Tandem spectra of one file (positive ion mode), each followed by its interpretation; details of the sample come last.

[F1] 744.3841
70.064	39	C4H8N+
86.097	15	C5H12N+
227.102	15
233.128	100
261.124	56	C14H17N2O3+
344.182	25
376.186	41
632.307	23
742.421	33
744.383	65	C41H49F3N7O3+ precursor
Annotation?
Formula only (level 4): C41H48F3N7O3, [M+H]+. RT = 6.3 min

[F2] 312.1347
146.060	8	C9H8NO+ (loss of C8H10N2O2)
156.081	35	C11H10N+ (loss of C6H8N2O3)
168.081	9	C12H10N+ (loss of C5H8N2O3)
180.080	5	C13H10N+ (loss of C4H8N2O3)
188.071	6
194.097	15	C14H12N+ (loss of C3H6N2O3)
222.091	7	C15H12NO+ (loss of C2H6N2O2)
295.108	39	C17H15N2O3+ (loss of NH3)
296.110	6
312.134	100	C17H18N3O3+ precursor
Best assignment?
Composition C17H18N3O3+; not identified further. Estimated probability 0.99. RT = 6.0 min

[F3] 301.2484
70.065	4	C4H8N+
84.080	92	C5H10N+
85.084	5
95.085	5	C7H11+
116.071	24	C5H10NO2+ (loss of C11H23NO)
129.102	33	C6H13N2O+ (loss of C10H20O2)
130.086	29	C6H12NO2+ (loss of C10H21NO)
147.113	16	C6H15N2O2+ (loss of C10H18O)
283.238	4	C16H31N2O2+ (loss of H2O)
301.248	100	C16H33N2O3+ precursor
Best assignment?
Composition C16H33N2O3+; not identified further. Likely class: Carboxylic acids and derivatives. Estimated probability 1.00. RT = 6.5 min

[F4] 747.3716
70.065	36	C4H8N+
86.096	21	C5H12N+
116.071	12	C5H10NO2+
233.129	100	C13H17N2O2+
234.132	13
261.124	28	C14H17N2O3+
376.187	52	C19H26N3O5+
632.308	29	C34H42N5O7+ (loss of C5H9NO2)
633.311	11
747.371	25	C39H51N6O9+ precursor
What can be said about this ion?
Likely formula C39H50N6O9 ([M+H]+, ion C39H51N6O9+). Estimated probability 0.98. RT = 6.3 min.
Candidates for C39H50N6O9 [M+H]+, with the chance of each: 0.16 CC(C)CC(NC(=O)C(Cc1ccccc1)NC(=O)C1CCC(=O)N1)C(=O)N1CCCC1C(=O)NC(Cc1ccc(O)cc1)C(=O)N1CCCC1C(=O)O (in silico); 0.84 none of these

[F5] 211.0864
70.064	7
86.096	6
98.061	4
115.053	5	C9H7+ (loss of C4H4N2O)
167.060	8	C11H7N2+ (loss of C2H4O)
169.076	53	C11H9N2+ (loss of C2H2O)
170.078	7
193.076	43	C13H9N2+ (loss of H2O)
194.079	5
211.086	100	C13H11N2O+ precursor
What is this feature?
C13H10N2O, seen as [M+H]+; assigned to 1-acetyl beta carboline, CC(=O)c1nccc2c1[nH]c1ccccc12. Likely class: Harmala alkaloids. Estimated probability 0.94. RT = 7.1 min.
Candidates for C13H10N2O [M+H]+, with the chance of each: 0.94 1-acetyl beta carboline, CC(=O)c1nccc2c1[nH]c1ccccc12; 0.06 none of these

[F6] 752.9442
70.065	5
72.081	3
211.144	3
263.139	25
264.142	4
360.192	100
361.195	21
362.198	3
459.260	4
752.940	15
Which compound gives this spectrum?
No confident match or formula. RT = 6.6 min

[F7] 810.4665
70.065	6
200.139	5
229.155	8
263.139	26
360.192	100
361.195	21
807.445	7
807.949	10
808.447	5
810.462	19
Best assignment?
Unassigned. RT = 6.9 min

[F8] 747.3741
70.065	43	C4H8N+
86.096	24	C5H12N+
116.071	15	C5H10NO2+
233.129	100	C13H17N2O2+
234.132	14
244.129	13	C10H18N3O4+
261.123	30	C14H17N2O3+
376.187	55	C19H26N3O5+
632.308	29	C34H42N5O7+ (loss of C5H9NO2)
747.370	24	C39H51N6O9+ precursor
What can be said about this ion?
Likely formula C39H50N6O9 ([M+H]+, ion C39H51N6O9+). Estimated probability 0.99. RT = 6.1 min.
Candidates for C39H50N6O9 [M+H]+, with the chance of each: 0.16 CC(C)CC(NC(=O)C(Cc1ccccc1)NC(=O)C1CCC(=O)N1)C(=O)N1CCCC1C(=O)NC(Cc1ccc(O)cc1)C(=O)N1CCCC1C(=O)O (in silico); 0.84 none of these

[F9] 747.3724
70.065	37	C4H8N+
86.096	25	C5H12N+
116.071	13	C5H10NO2+
233.129	100	C13H17N2O2+
234.132	14
261.124	24	C14H17N2O3+
279.134	11
376.187	37	C19H26N3O5+
632.308	21	C34H42N5O7+ (loss of C5H9NO2)
747.371	17	C39H51N6O9+ precursor
Annotation?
Likely formula C39H50N6O9 ([M+H]+, ion C39H51N6O9+). Estimated probability 0.99. RT = 6.3 min.
Candidates for C39H50N6O9 [M+H]+, with the chance of each: 0.16 CC(C)CC(NC(=O)C(Cc1ccccc1)NC(=O)C1CCC(=O)N1)C(=O)N1CCCC1C(=O)NC(Cc1ccc(O)cc1)C(=O)N1CCCC1C(=O)O (in silico); 0.84 none of these

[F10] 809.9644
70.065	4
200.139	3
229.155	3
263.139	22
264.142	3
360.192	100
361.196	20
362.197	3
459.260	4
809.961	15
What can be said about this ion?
No confident match or formula. RT = 6.9 min

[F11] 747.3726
70.065	41	C4H8N+
86.096	26	C5H12N+
116.070	13	C5H10NO2+
233.128	100	C13H17N2O2+
234.131	14
244.130	18
261.124	31	C14H17N2O3+
376.187	53	C19H26N3O5+
632.307	33	C34H42N5O7+ (loss of C5H9NO2)
747.370	25	C39H51N6O9+ precursor
What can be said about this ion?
Likely formula C39H50N6O9 ([M+H]+, ion C39H51N6O9+). Estimated probability 0.99. RT = 6.0 min.
Candidates for C39H50N6O9 [M+H]+, with the chance of each: 0.16 CC(C)CC(NC(=O)C(Cc1ccccc1)NC(=O)C1CCC(=O)N1)C(=O)N1CCCC1C(=O)NC(Cc1ccc(O)cc1)C(=O)N1CCCC1C(=O)O (in silico); 0.84 none of these

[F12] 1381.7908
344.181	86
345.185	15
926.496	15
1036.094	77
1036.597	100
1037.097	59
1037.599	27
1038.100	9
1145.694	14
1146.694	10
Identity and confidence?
Unknown. RT = 7.4 min

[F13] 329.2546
70.065	14	C4H8N+
112.087	9	C5H10N3+
115.087	4	C5H11N2O+
116.070	18	C5H10NO2+
130.097	6	C5H12N3O+ (loss of C11H21NO2)
144.044	3
158.092	18	C6H12N3O2+ from *C(CCCN=C(N)N)C(=O)O
175.119	11	C6H15N4O2+ from *NC(CCCN=C(N)N)C(=O)O
270.207	5	C15H28NO3+ from *CCCC(NC(=O)CCCCCCCCC)C(=O)O
329.254	100	C16H33N4O3+ precursor
Identity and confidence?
Level 2: C10:0 N-Acyl Arginine | C16H32N4O3 | [M+H]+ | CCCCCCCCCC(=O)NC(CCCN=C(N)N)C(=O)O. RT = 6.7 min

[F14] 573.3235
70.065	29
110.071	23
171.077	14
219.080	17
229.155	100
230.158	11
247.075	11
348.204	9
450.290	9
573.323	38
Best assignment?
Not annotated. RT = 6.9 min

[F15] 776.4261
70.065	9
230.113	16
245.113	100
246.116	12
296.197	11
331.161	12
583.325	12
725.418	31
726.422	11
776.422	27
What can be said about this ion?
Not annotated. RT = 6.3 min

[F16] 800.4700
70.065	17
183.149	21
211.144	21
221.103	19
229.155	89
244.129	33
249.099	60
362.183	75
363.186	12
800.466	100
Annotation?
No annotation. RT = 6.0 min

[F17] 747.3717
70.065	40	C4H8N+
86.096	24	C5H12N+
116.070	14	C5H10NO2+
233.128	100	C13H17N2O2+
234.132	14
261.123	28	C14H17N2O3+
376.187	53
632.308	33	C34H42N5O7+ (loss of C5H9NO2)
633.310	11
747.370	27	C39H51N6O9+ precursor
Annotation?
Likely formula C39H50N6O9 ([M+H]+, ion C39H51N6O9+). Estimated probability 0.99. RT = 6.3 min.
Candidates for C39H50N6O9 [M+H]+, with the chance of each: 0.16 CC(C)CC(NC(=O)C(Cc1ccccc1)NC(=O)C1CCC(=O)N1)C(=O)N1CCCC1C(=O)NC(Cc1ccc(O)cc1)C(=O)N1CCCC1C(=O)O (in silico); 0.84 none of these

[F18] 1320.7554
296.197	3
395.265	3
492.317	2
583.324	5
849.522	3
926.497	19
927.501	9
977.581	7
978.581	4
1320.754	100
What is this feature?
Unassigned. RT = 6.7 min

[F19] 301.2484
70.065	4	C4H8N+
84.081	91	C5H10N+
85.084	5
95.085	5	C7H11+
116.071	19	C5H10NO2+ (loss of C11H23NO)
129.102	32	C6H13N2O+ (loss of C10H20O2)
130.086	30	C6H12NO2+ (loss of C10H21NO)
147.113	18	C6H15N2O2+ (loss of C10H18O)
283.239	4	C16H31N2O2+ (loss of H2O)
301.249	100	C16H33N2O3+ precursor
What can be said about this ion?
Composition C16H33N2O3+; not identified further. Likely class: Carboxylic acids and derivatives. Estimated probability 1.00. RT = 6.5 min

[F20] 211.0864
70.064	4
86.096	4
115.054	5
166.065	3	C12H8N+ (loss of CH3NO)
167.060	12	C11H7N2+ (loss of C2H4O)
169.076	48	C11H9N2+ (loss of C2H2O)
170.079	5
193.076	40	C13H9N2+ (loss of H2O)
194.079	6
211.087	100	C13H11N2O+ precursor
Which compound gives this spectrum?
C13H10N2O, [M+H]+: 1-acetyl beta carboline or an isomer (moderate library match). CC(=O)c1nccc2c1[nH]c1ccccc12. RT = 7.1 min

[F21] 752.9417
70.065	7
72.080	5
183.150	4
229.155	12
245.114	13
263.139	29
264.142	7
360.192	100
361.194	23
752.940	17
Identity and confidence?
Unassigned. RT = 7.1 min

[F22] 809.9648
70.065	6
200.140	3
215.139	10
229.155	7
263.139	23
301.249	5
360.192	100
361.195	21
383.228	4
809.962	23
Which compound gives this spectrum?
No confident match or formula. RT = 6.6 min

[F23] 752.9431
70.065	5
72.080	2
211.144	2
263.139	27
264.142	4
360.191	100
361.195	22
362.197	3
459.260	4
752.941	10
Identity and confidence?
Unknown. RT = 6.8 min

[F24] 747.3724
70.065	38	C4H8N+
86.096	26	C5H12N+
116.071	13	C5H10NO2+
233.128	100	C13H17N2O2+
234.132	13
261.123	29	C14H17N2O3+
279.134	11
376.186	44	C19H26N3O5+
632.307	24	C34H42N5O7+ (loss of C5H9NO2)
747.370	17	C39H51N6O9+ precursor
What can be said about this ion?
Likely formula C39H50N6O9 ([M+H]+, ion C39H51N6O9+). Estimated probability 0.99. RT = 6.4 min.
Candidates for C39H50N6O9 [M+H]+, with the chance of each: 0.16 CC(C)CC(NC(=O)C(Cc1ccccc1)NC(=O)C1CCC(=O)N1)C(=O)N1CCCC1C(=O)NC(Cc1ccc(O)cc1)C(=O)N1CCCC1C(=O)O (in silico); 0.84 none of these

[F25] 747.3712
70.065	35	C4H8N+
86.096	24	C5H12N+
116.070	14	C5H10NO2+
233.128	100	C13H17N2O2+
234.132	14
261.124	27	C14H17N2O3+
279.134	10
376.186	39	C19H26N3O5+
632.307	23	C34H42N5O7+ (loss of C5H9NO2)
747.370	17	C39H51N6O9+ precursor
Annotation?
Likely formula C39H50N6O9 ([M+H]+, ion C39H51N6O9+). Estimated probability 0.99. RT = 6.4 min.
Candidates for C39H50N6O9 [M+H]+, with the chance of each: 0.16 CC(C)CC(NC(=O)C(Cc1ccccc1)NC(=O)C1CCC(=O)N1)C(=O)N1CCCC1C(=O)NC(Cc1ccc(O)cc1)C(=O)N1CCCC1C(=O)O (in silico); 0.84 none of these

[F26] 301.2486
70.065	12
84.081	100	C5H10N+
85.084	4
95.085	6	C7H11+
116.071	58
117.074	6
129.102	32	C6H13N2O+ (loss of C10H20O2)
130.086	29	C6H12NO2+ (loss of C10H21NO)
147.113	16	C6H15N2O2+ (loss of C10H18O)
301.248	92	C16H33N2O3+ precursor
What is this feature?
Formula C16H32N2O3, ion [M+H]+. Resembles Lys-C10:0 (CCCCCCCCCC(=O)NC(CCCCN)C(=O)O) but not peak for peak; possibly an isomer. Ambiguous: C10:0 N-Acyl Lysine (CCCCCCCCCC(=O)NCCCCC(N)C(=O)O) fits too. RT = 6.7 min

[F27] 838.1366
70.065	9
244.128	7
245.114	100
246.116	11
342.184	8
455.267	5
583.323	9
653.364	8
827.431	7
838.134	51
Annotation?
Not annotated. RT = 7.2 min

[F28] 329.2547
70.065	16	C4H8N+
112.087	9	C5H10N3+
115.087	4	C5H11N2O+
116.070	23	C5H10NO2+
130.097	6	C5H12N3O+ (loss of C11H21NO2)
144.044	8
158.092	18	C6H12N3O2+ from *C(CCCN=C(N)N)C(=O)O
175.119	12	C6H15N4O2+ from *NC(CCCN=C(N)N)C(=O)O
270.206	5	C15H28NO3+ from *CCCC(NC(=O)CCCCCCCCC)C(=O)O
329.254	100	C16H33N4O3+ precursor
Which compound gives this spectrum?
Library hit: C10:0 N-Acyl Arginine; C16H32N4O3; [M+H]+; CCCCCCCCCC(=O)NC(CCCN=C(N)N)C(=O)O. RT = 6.7 min

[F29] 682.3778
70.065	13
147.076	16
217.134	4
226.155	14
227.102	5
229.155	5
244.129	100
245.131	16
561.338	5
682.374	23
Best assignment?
Unassigned. RT = 6.4 min

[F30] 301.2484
70.065	11	C4H8N+
84.081	92	C5H10N+
85.085	4
116.070	57	C5H10NO2+ (loss of C11H23NO)
117.074	6
129.102	34	C6H13N2O+ (loss of C10H20O2)
130.086	34	C6H12NO2+ (loss of C10H21NO)
147.113	19	C6H15N2O2+ (loss of C10H18O)
173.092	5	C7H13N2O3+ (loss of C9H20)
301.248	100	C16H33N2O3+ precursor
Annotation?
Composition C16H33N2O3+; not identified further. Estimated probability 1.00. RT = 6.5 min

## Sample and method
Organism or sample type: Burkholderia
Mass spectrometer: impact
Time: 24 h
Extract: solid-phase extraction
Medium: LB
Project: Burkholderia trimethoprim LB
Keywords: Burkholderia, Trimethoprim
MassIVE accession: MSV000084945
